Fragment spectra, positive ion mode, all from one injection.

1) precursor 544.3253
{"peaks": [[490.2934, 100, "C31H40NO4+"], [337.2513, 78, "C24H33O+"], [236.0908, 39, "C12H14NO4+"], [491.2964, 33], [319.2407, 31, "C24H31+"], [227.1418, 25, "C16H19O+"], [199.1474, 21, "C15H19+"], [338.2540, 21], [213.1625, 20, "C16H21+"], [209.1313, 15, "C16H17+"], [227.1782, 14, "C17H23+"], [218.0806, 12, "C12H12NO3+"], [159.1161, 12, "C12H15+"], [295.2405, 11, "C22H31+"], [185.1319, 10, "C14H17+"], [136.0389, 8, "C7H6NO2+"], [320.2435, 8], [225.1628, 8, "C17H21+"], [508.3023, 8, "C31H42NO5+"], [192.0644, 7, "C10H10NO3+"], [293.2260, 7, "C22H29+"], [211.1466, 7, "C16H19+"]]}
Annotation?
The ion is C31H46NO7+. Class: Steroids and steroid derivatives. tR 271 s.

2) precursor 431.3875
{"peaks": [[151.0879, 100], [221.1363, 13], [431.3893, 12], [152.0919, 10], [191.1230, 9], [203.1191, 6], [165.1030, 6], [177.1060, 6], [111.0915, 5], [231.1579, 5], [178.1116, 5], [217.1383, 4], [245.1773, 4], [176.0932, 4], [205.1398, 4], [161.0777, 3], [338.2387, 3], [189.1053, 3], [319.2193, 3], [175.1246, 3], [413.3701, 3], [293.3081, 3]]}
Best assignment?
Unknown. tR 499 s.

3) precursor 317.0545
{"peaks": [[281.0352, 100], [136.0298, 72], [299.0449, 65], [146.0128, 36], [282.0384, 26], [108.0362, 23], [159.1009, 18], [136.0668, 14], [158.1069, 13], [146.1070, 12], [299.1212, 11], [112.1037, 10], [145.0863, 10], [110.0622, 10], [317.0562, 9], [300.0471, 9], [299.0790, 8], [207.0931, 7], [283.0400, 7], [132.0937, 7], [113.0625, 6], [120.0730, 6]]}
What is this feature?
Unknown. tR 145 s.

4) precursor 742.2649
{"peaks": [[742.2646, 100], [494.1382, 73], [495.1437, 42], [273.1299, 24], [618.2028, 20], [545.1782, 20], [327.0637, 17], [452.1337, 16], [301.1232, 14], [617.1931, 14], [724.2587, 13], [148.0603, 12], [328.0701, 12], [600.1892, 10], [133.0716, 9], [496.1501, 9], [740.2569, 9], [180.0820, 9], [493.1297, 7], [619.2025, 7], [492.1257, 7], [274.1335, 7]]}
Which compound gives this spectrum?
Unassigned. tR 195 s.

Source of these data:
Sample origin: Homo sapiens
Acquired on: maXis
Preparation in this study: C18 reversed-phase LC-MS/MS, positive polarity, maXis instrument.
Method: C18 LC-MS/MS, positive mode, maXis
Material: stool
Clinical group: inflammatory bowel disease
Data set: IBD Biobank Stool Samples - C18-LC-MS/MS Positive Polarity
